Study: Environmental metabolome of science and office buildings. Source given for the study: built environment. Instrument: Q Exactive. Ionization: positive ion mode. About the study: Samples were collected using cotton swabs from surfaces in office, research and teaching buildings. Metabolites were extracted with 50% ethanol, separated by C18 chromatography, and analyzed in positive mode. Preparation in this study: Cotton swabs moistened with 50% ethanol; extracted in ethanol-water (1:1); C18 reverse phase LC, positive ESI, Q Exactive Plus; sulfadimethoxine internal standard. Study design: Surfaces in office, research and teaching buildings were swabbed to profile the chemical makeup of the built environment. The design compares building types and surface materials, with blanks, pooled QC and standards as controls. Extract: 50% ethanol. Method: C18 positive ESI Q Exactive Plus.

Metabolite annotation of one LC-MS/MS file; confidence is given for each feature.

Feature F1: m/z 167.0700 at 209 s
strong (30-100%):
167.0700 [C9H11O3+ precursor]
medium (5-30%):
107.0854, 109.1010, 109.0646 [C7H9O+], 85.0647 [C5H9O+], 149.0959, 84.9596, 121.1010, 123.1166, 125.0959
Annotation: Composition C9H11O3+; not identified further. Possibly formed in the source.

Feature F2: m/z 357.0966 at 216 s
strong (30-100%):
205.0493 [C11H9O4+], 123.0439 [C7H7O2+], 217.0492 [C12H9O4+]
medium (5-30%):
247.0593 [C13H11O5+], 137.0595 [C8H9O2+], 357.0951 [C19H17O7+ precursor], 99.0440 [C5H7O2+], 147.0438 [C9H7O2+], 295.1894, 109.0647 [C7H9O+]
Annotation: Composition C19H17O7+; not identified further. Class: Flavonoids.

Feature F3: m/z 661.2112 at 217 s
strong (30-100%):
181.0493 [C9H9O4+], 177.0544 [C10H9O3+]
medium (5-30%):
151.0388 [C8H7O3+], 301.1065 [C17H17O5+], 199.0598 [C9H11O5+], 182.0529
weak (0-5%):
325.0914 [C15H17O8+], 273.1124 [C16H17O4+], 149.0595 [C9H9O2+], 137.0595 [C8H9O2+]
Annotation: Composition C32H37O15+; not identified further.

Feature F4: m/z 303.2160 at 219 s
strong (30-100%):
113.0596 [C6H9O2+], 267.1951 [C16H27O3+], 249.1846 [C16H25O2+], 181.1221, 163.1115 [C11H15O+]
medium (5-30%):
137.0596 [C8H9O2+], 97.0647 [C6H9O+], 127.1116 [C8H15O+], 285.2064 [C16H29O4+], 155.1064 [C9H15O2+]
Annotation: Likely formula C16H30O5 ([M+H]+, ion C16H31O5+).

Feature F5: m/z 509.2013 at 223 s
strong (30-100%):
181.0493 [C9H9O4+]
medium (5-30%):
491.2626, 182.0528
weak (0-5%):
275.0911 [C15H15O5+], 199.0597 [C9H11O5+], 89.0596, 137.0596, 165.0906, 85.0283, 283.0798
Annotation: Likely formula C25H32O11 ([M+H]+, ion C25H33O11+). Class: Tannins.
Chance of each structure for C25H32O11 [M+H]+: 12% COc1cc(C(=O)OCC2OC(Oc3cc(C)c(O)cc3C(C)C)C(O)C(O)C2O)cc(OC)c1O (in silico); 88% not listed

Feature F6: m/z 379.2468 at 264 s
strong (30-100%):
125.0959, 379.2458 [C22H35O5+ precursor], 107.0854 [C8H11+], 127.1115 [C8H15O+], 99.0440 [C5H7O2+], 95.0854 [C7H11+]
medium (5-30%):
147.1166 [C11H15+], 93.0698 [C7H9+], 109.0647 [C7H9O+], 121.1010
Annotation: Composition C22H35O5+; not identified further.

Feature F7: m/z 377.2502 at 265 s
strong (30-100%):
217.1431 [C11H21O4+], 125.0959, 97.1011 [C7H13+], 359.2433, 107.0854 [C8H11+], 143.1065 [C8H15O2+]
medium (5-30%):
55.0545 [C4H7+], 83.0854 [C6H11+], 79.0541 [C6H7+], 81.0698 [C6H9+]
Annotation: Ion C15H33N6O5+; neutral C15H32N6O5, RDBE 3; structure open.

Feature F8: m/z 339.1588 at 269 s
strong (30-100%):
321.1471 [C21H21O3+], 151.0751 [C9H11O2+], 204.1142 [C13H16O2+•], 189.0908 [C12H13O2+], 311.1631 [C20H23O3+], 339.1588 [C21H23O4+ precursor], 202.0985 [C13H14O2+•]
medium (5-30%):
107.0490 [C7H7O+], 215.1062 [C14H15O2+], 117.0696 [C9H9+]
Annotation: Composition C21H23O4+; not identified further.

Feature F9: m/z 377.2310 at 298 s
strong (30-100%):
377.2298 [C22H33O5+ precursor]
medium (5-30%):
125.0960, 127.1115 [C8H15O+], 155.1064 [C9H15O2+], 107.0854 [C8H11+], 99.0440 [C5H7O2+], 123.0803 [C8H11O+], 71.0491 [C4H7O+], 95.0854 [C7H11+], 149.0960 [C10H13O+]
Annotation: Best ion formula, uncertain: C22H33O5+.

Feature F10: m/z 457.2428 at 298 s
strong (30-100%):
125.0959, 457.2429 [C23H37O9+ precursor], 189.1120 [C9H17O4+], 121.1010, 97.1011 [C7H13+], 227.1273 [C12H19O4+], 107.0854 [C8H11+], 93.0698 [C7H9+], 149.0959 [C10H13O+], 83.0854 [C6H11+]
Annotation: Best ion formula, uncertain: C23H37O9+.

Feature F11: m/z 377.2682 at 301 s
strong (30-100%):
125.0960, 127.1116 [C8H15O+], 107.0854 [C8H11+], 155.1066 [C9H15O2+], 85.0647 [C5H9O+], 189.1272 [C13H17O+], 123.0803 [C8H11O+], 359.2578 [C23H35O3+], 209.1532 [C13H21O2+], 121.1010
Annotation: The ion is best explained as C23H37O4+.

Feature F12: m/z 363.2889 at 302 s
strong (30-100%):
167.0701 [C9H11O3+], 99.0440 [C5H7O2+]
medium (5-30%):
95.0854 [C7H11+], 318.1092, 109.1012 [C8H13+], 93.0698 [C7H9+], 149.1323 [C11H17+], 141.0909 [C8H13O2+], 135.1166 [C10H15+], 133.1011 [C10H13+]
Annotation: Best ion formula, uncertain: C23H39O3+.

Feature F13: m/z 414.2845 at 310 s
strong (30-100%):
209.1170 [C12H17O3+], 379.2475 [C22H35O5+], 125.0960, 183.1378 [C11H19O2+], 97.1011 [C7H13+], 189.1120 [C9H17O4+]
medium (5-30%):
83.0854 [C6H11+], 107.0854 [C8H11+], 227.1273 [C12H19O4+], 81.0698 [C6H9+]
Annotation: Composition C22H40NO6+; not identified further.

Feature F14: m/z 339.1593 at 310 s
strong (30-100%):
190.0987 [C12H14O2+•], 295.1325 [C19H19O3+]
medium (5-30%):
175.0752 [C11H11O2+], 171.1377, 321.1470 [C21H21O3+], 191.1025, 159.0804 [C11H11O+], 296.1358
weak (0-5%):
107.0854 [C8H11+], 95.0854
Annotation: Formula only (level 4): ion C21H23O4+; adduct uncertain.

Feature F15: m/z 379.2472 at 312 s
strong (30-100%):
209.1169 [C12H17O3+], 183.1378 [C11H19O2+]
medium (5-30%):
379.2469 [C22H35O5+ precursor], 125.0959, 125.0595 [C7H9O2+], 107.0854 [C8H11+], 93.0698 [C7H9+], 121.1009, 127.1116 [C8H15O+], 123.0803 [C8H11O+]
Annotation: Composition C22H35O5+; not identified further. May be an in-source fragment of F13.

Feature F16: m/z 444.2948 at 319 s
strong (30-100%):
59.0494 [C3H7O+], 125.0959
medium (5-30%):
93.0698 [C7H9+], 107.0854 [C8H11+], 99.0440 [C5H7O2+], 133.1010 [C10H13+], 71.0491 [C4H7O+], 97.1011 [C7H13+], 95.0854 [C7H11+], 81.0698 [C6H9+]
Annotation: Composition C23H42NO7+; not identified further.

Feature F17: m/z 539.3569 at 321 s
strong (30-100%):
125.0959, 227.1272 [C12H19O4+], 97.1010 [C7H13+], 189.1118 [C9H17O4+], 277.2155 [C18H29O2+], 107.0853 [C8H11+], 245.1374 [C12H21O5+], 81.0698 [C6H9+], 93.0697 [C7H9+], 109.1011 [C8H13+]
Annotation: Best ion formula, uncertain: C30H51O8+.

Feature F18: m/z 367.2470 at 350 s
strong (30-100%):
293.2108 [C18H29O3+], 275.2004 [C18H27O2+], 367.2475 [C21H35O5+ precursor], 71.0855 [C5H11+], 99.0803 [C6H11O+]
medium (5-30%):
125.0960, 180.9895, 151.1115 [C10H15O+], 93.0698 [C7H9+], 107.0854 [C8H11+]
Annotation: Composition C21H35O5+; not identified further.

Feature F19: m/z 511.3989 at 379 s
strong (30-100%):
109.1011 [C8H13+], 95.0855 [C7H11+], 125.0960, 107.0854 [C8H11+], 127.1117 [C8H15O+], 81.0699 [C6H9+], 67.0543 [C5H7+], 93.0699 [C7H9+], 155.1064 [C9H15O2+], 369.2260 [C20H33O6+]
Annotation: Likely formula C30H54O6 ([M+H]+, ion C30H55O6+). Class: Prenol lipids.

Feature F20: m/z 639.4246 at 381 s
strong (30-100%):
193.1585 [C13H21O+], 175.0751 [C11H11O2+], 95.0854 [C7H11+], 175.1479 [C13H19+], 107.0854 [C8H11+], 109.1011 [C8H13+], 433.3099 [C30H41O2+], 257.1534 [C17H21O2+], 121.1010, 621.4167
Annotation: Level 4: C39H58O7 | [M+H]+.

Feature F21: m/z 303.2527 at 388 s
strong (30-100%):
113.0596 [C6H9O2+]
medium (5-30%):
95.0854 [C7H11+], 211.2054 [C14H27O+], 81.0698 [C6H9+], 203.1794 [C15H23+], 109.1011 [C8H13+], 221.1898 [C15H25O+], 69.0699 [C5H9+], 91.0541 [C7H7+]
weak (0-5%):
67.0543 [C5H7+]
Annotation: Likely formula C17H34O4 ([M+H]+, ion C17H35O4+).

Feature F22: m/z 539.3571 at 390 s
strong (30-100%):
125.0959, 227.1273 [C12H19O4+], 109.1012 [C8H13+], 107.0854 [C8H11+], 97.1011 [C7H13+], 93.0698 [C7H9+], 95.0854 [C7H11+], 189.1121 [C9H17O4+], 81.0698 [C6H9+], 521.3490
Annotation: Best ion formula, uncertain: C30H51O8+.

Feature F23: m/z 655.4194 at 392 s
strong (30-100%):
109.1011 [C8H13+], 95.0854 [C7H11+], 125.0960, 107.0854 [C8H11+], 81.0699 [C6H9+], 137.1324 [C10H17+], 449.3058 [C30H41O3+], 609.3225, 93.0698 [C7H9+], 467.3192
Annotation: Formula only (level 4): C39H58O8, [M+H]+.

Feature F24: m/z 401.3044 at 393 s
strong (30-100%):
401.3067 [C26H41O3+ precursor]
medium (5-30%):
81.0698 [C6H9+], 311.2941, 83.0854 [C6H11+], 383.2951 [C26H39O2+], 107.0854 [C8H11+], 135.1167 [C10H15+], 125.0958, 97.1011 [C7H13+], 95.0853 [C7H11+]
Annotation: Best ion formula, uncertain: C26H41O3+.
Chance of each structure for C26H40O3 [M+H]+: 21% Inecalcitol, CC(CC#CC(C)(C)O)C1CCC2C(=CC=C3CC(O)CC(O)C3)CCCC21C; 5% CCC(=O)CCC(C)C1CCC2C3C(=O)C=C4CC(O)CCC4(C)C3CCC12C (in silico); 5% CC(=O)C(C)CC(C)C1CCC2C3C(=O)CC4CC(=O)CCC4(C)C3CCC12C; 4% CC=C1C(=O)C2C(CCC3(C)C(C(C)CCC=O)CCC23)C2(C)CCC(O)CC12; 65% not listed

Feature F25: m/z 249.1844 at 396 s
strong (30-100%):
179.1064 [C11H15O2+], 249.1844 [C16H25O2+ precursor], 109.0282 [C6H5O2+]
medium (5-30%):
193.1223 [C12H17O2+], 71.0855 [C5H11+], 99.0803 [C6H11O+], 124.0868, 125.0895, 95.0854 [C7H11+], 231.1377
Annotation: Composition C16H25O2+; not identified further.

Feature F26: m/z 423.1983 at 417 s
strong (30-100%):
423.1983 [C20H32NaO8+ precursor]
medium (5-30%):
89.0596 [C4H9O2+], 133.0858 [C6H13O3+], 57.0701 [C4H9+], 407.3363, 71.0855 [C5H11+], 367.1353 [C16H24NaO8+], 109.1011 [C8H13+], 81.0698 [C6H9+], 95.0855 [C7H11+]
Annotation: Likely formula C20H32O8 ([M+Na]+, ion C20H32NaO8+). Class: Carboxylic acids and derivatives. This ion alone may not settle the call.

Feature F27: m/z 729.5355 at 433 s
strong (30-100%):
89.0596 [C4H9O2+], 133.0858 [C6H13O3+], 71.0855 [C5H11+], 57.0701 [C4H9+], 85.1011 [C6H13+]
medium (5-30%):
177.1121 [C8H17O4+], 87.0439 [C4H7O2+], 227.1274 [C12H19O4+], 97.1011 [C7H13+], 117.0909 [C6H13O2+]
Annotation: Composition C37H77O13+; not identified further. Class: Organooxygen compounds.

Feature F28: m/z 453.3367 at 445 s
strong (30-100%):
453.3398 [C30H45O3+ precursor], 95.0854 [C7H11+], 109.1010 [C8H13+], 203.1792 [C15H23+], 81.0698 [C6H9+], 435.3238, 171.1164
medium (5-30%):
107.0854 [C8H11+], 121.1010, 123.1166 [C9H15+]
Annotation: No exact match. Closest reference: Beta-Boswellic acid, CC1CCC2(C)CCC3(C)C(=CCC4C5(C)CCC(O)C(C)(C(=O)O)C5CCC43C)C2C1C ([M+H-H2O]+ 439.3571), shifted by +13.9793 (+O -H2). That gives C30H45O3+. The scaffold is a hypothesis.

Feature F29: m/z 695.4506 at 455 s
strong (30-100%):
95.0854 [C7H11+], 109.1010 [C8H13+], 107.0854 [C8H11+], 677.4387 [C42H61O7+], 125.0960, 81.0699 [C6H9+], 435.3249 [C30H43O2+], 137.1324 [C10H17+], 155.1428 [C10H19O+], 227.1259
Annotation: C42H63O8+ fits the precursor and fragments; [M+H]+ of C42H62O8. Structure not assigned.

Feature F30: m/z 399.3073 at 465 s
strong (30-100%):
399.3074 [C21H44NaO5+ precursor]
medium (5-30%):
311.2939 [C20H39O2+], 199.0727, 57.0701 [C4H9+], 101.0961 [C6H13O+], 299.1609, 83.0854 [C6H11+], 109.1011 [C8H13+], 55.0545 [C4H7+]
weak (0-5%):
67.0543 [C5H7+]
Annotation: Likely formula C21H44O5 ([M+Na]+, ion C21H44NaO5+). Class: Organooxygen compounds. This ion alone may not settle the call.
